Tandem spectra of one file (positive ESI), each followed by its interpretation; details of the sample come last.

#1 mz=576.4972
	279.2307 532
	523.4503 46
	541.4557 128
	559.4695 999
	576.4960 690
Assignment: Likely formula C36H62O4 ([M+NH4]+, ion C36H66NO4+). Likely class: Fatty Acyls. Confidence 0.98. Elutes at 250 s.
Peaks:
  m/z 576.4960 precursor
  m/z 559.4695 C36H63O4+ loss of NH3
  m/z 523.4503 C36H59O2+ loss of 2 H2O + NH3
  m/z 279.2307 C18H31O2+

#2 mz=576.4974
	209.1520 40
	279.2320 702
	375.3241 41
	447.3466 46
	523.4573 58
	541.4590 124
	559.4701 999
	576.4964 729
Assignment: Likely formula C36H62O4 ([M+NH4]+, ion C36H66NO4+). Likely class: Fatty Acyls. Confidence 0.98. Elutes at 259 s.
Peaks:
  m/z 576.4964 precursor
  m/z 559.4701 C36H63O4+ loss of NH3
  m/z 541.4590 C36H61O3+ loss of H2O + NH3
  m/z 447.3466 C28H47O4+
  m/z 375.3241 C25H43O2+
  m/z 279.2320 C18H31O2+

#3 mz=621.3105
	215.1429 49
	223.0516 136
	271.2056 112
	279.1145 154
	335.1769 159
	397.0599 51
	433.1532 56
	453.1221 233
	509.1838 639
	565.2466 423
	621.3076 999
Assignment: Likely formula C33H50O7P2 ([M+H]+, ion C33H51O7P2+). Likely class: Benzene and substituted derivatives. Confidence 0.95. Elutes at 288 s.
Ranked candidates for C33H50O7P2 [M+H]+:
  CC(C)(C)c1ccc(OP2OCC3(CO2)COP(=O)(Oc2ccc(C(C)(C)C)cc2C(C)(C)C)OC3)c(C(C)(C)C)c1, p=30%
  CC(C)(C)c1ccc(OP2(=O)OCC3(CO2)COP(=O)(c2ccc(C(C)(C)C)cc2C(C)(C)C)OC3)c(C(C)(C)C)c1 (in silico), p=4%
  other, p=66%
Peaks:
  m/z 621.3076 precursor
  m/z 565.2466 C29H43O7P2+ loss of C4H8
  m/z 509.1838 C25H35O7P2+
  m/z 453.1221 C21H27O7P2+
  m/z 433.1532 C19H31O7P2+
  m/z 397.0599 C17H19O7P2+
  m/z 271.2056 C19H27O+
  m/z 215.1429 C15H19O+

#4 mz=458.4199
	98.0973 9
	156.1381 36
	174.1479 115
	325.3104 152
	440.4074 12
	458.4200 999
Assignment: Likely formula C27H55NO4 ([M+H]+, ion C27H56NO4+). Likely class: Fatty Acyls. Confidence 0.94. Elutes at 315 s.
Ranked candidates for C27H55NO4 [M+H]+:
  CCCCCCCCCCCCCCCCCC(=O)OC(C)CN(CC(C)O)CC(C)O (in silico), p=10%
  other, p=90%
Peaks:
  m/z 458.4200 precursor
  m/z 325.3104 C21H41O2+
  m/z 156.1381 C9H18NO+
  m/z 98.0973 C6H12N+

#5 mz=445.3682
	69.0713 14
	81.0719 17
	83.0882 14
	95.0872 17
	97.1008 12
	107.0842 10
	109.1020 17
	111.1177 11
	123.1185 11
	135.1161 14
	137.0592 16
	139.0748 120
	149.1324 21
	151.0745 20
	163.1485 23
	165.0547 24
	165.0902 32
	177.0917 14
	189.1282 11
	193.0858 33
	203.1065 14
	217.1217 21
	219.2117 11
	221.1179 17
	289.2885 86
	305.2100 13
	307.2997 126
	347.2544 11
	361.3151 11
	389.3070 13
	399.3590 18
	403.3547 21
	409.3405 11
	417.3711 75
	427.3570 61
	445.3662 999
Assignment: Ion formula C29H49O3+; adduct and structure open. Confidence 0.98. Elutes at 362 s.
Peaks:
  m/z 445.3662 precursor
  m/z 427.3570 C29H47O2+ loss of H2O
  m/z 417.3711 C28H49O2+ loss of CO
  m/z 389.3070 C25H41O3+ loss of C4H8
  m/z 307.2997 C21H39O+
  m/z 305.2100 C19H29O3+
  m/z 289.2885 C21H37+
  m/z 221.1179 C13H17O3+
  m/z 219.2117 C16H27+
  m/z 217.1217 C14H17O2+
  m/z 203.1065 C13H15O2+
  m/z 193.0858 C11H13O3+
  m/z 189.1282 C13H17O+
  m/z 177.0917 C11H13O2+
  m/z 165.0902 C10H13O2+
  m/z 165.0547 C9H9O3+
  m/z 163.1485 C12H19+
  m/z 149.1324 C11H17+
  m/z 139.0748 C8H11O2+
  m/z 137.0592 C8H9O2+
  m/z 135.1161 C10H15+
  m/z 111.1177 C8H15+
  m/z 109.1020 C8H13+
  m/z 97.1008 C7H13+

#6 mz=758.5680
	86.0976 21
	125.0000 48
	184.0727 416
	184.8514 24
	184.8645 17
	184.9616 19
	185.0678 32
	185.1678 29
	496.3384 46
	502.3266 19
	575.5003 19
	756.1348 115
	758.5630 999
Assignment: PC 34:2, C42H80NO8P, [M+H]+; phosphatidylcholine by its class-specific fragments. Elutes at 381 s.
Peaks:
  m/z 758.5630 precursor
  m/z 496.3384 C24H51NO7P+
  m/z 184.0727 C5H15NO4P+
  m/z 125.0000 C2H6O4P+
  m/z 86.0976 C5H12N+

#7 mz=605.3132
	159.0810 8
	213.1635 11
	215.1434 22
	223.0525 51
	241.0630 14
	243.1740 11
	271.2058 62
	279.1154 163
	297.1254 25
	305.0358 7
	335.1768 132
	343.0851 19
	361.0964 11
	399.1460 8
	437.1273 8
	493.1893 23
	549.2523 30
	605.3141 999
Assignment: [M+H]+, C33H50O6P2, CC(C)(C)c1ccc(OP2OCC3(CO2)COP(Oc2ccc(C(C)(C)C)cc2C(C)(C)C)OC3)c(C(C)(C)C)c1, Bis (2,4-di-tert-butylphenyl) pentaerythritol diphosphite [level 2]. Elutes at 451 s.
Peaks:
  m/z 605.3141 precursor
  m/z 279.1154 C15H20O3P+
  m/z 271.2058 C19H27O+
  m/z 243.1740 C17H23O+
  m/z 223.0525 C11H12O3P+
  m/z 215.1434 C15H19O+
  m/z 213.1635 C16H21+
  m/z 159.0810 C11H11O+

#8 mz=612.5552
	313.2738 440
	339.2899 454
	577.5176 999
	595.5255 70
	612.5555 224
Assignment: diacylglycerol; DG 16:0_18:1; C37H70O5; [M+NH4]+. Double-bond positions are not determined. Elutes at 489 s.
Peaks:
  m/z 612.5555 precursor
  m/z 577.5176 C37H69O4+ loss of H2O + NH3
  m/z 339.2899 C21H39O3+
  m/z 313.2738 C19H37O3+

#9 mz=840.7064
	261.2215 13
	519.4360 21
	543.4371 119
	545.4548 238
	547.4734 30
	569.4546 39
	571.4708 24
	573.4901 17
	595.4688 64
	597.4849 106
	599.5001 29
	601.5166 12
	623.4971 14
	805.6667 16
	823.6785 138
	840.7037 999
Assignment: Level 3: TG 50:6 | C53H90O6 | [M+NH4]+. Elutes at 575 s.
Peaks:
  m/z 840.7037 precursor
  m/z 823.6785 C53H91O6+ loss of NH3
  m/z 805.6667 C53H89O5+ loss of H2O + NH3
  m/z 601.5166 C39H69O4+
  m/z 597.4849 C39H65O4+
  m/z 573.4901 C37H65O4+
  m/z 571.4708 C37H63O4+
  m/z 569.4546 C37H61O4+
  m/z 547.4734 C35H63O4+
  m/z 545.4548 C35H61O4+
  m/z 261.2215 C18H29O+

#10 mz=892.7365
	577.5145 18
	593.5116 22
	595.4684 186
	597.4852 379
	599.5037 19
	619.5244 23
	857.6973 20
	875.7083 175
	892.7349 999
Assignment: triacylglycerol; TG 54:8; C57H94O6; [M+NH4]+. Elutes at 582 s.
Peaks:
  m/z 892.7349 precursor
  m/z 875.7083 C57H95O6+ loss of NH3
  m/z 599.5037 C39H67O4+
  m/z 597.4852 C39H65O4+
  m/z 593.5116 C37H69O5+

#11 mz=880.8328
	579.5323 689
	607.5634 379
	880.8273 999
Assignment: Lipid: TG 52:0 (C55H106O6, [M+NH4]+). Elutes at 973 s.
Peaks:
  m/z 880.8273 precursor
  m/z 607.5634 C39H75O4+
  m/z 579.5323 C37H71O4+

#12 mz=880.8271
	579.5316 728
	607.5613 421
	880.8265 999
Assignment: [M+NH4]+ of TG 52:0, C55H106O6 (rule-based lipid annotation). Elutes at 1010 s.

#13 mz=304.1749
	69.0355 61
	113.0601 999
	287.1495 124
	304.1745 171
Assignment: Ion formula C14H26NO6+; adduct and structure open. Likely class: Carboxylic acids and derivatives. Confidence 1.00. Elutes at 1165 s.
Peaks:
  m/z 304.1745 precursor
  m/z 287.1495 C14H23O6+ loss of NH3
  m/z 113.0601 C6H9O2+

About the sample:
Sample origin: Homo sapiens
Study design: Fasted plasma from bipolar disorder patients and healthy controls was profiled by lipidomics after a 7-day diet journaling period. The aim is to find differences in lipid concentrations between bipolar and control subjects while correcting for diet, age, gender and medication.
Clinical group: healthy control
Method: positive mode QTOF
Material: fasted plasma
Title: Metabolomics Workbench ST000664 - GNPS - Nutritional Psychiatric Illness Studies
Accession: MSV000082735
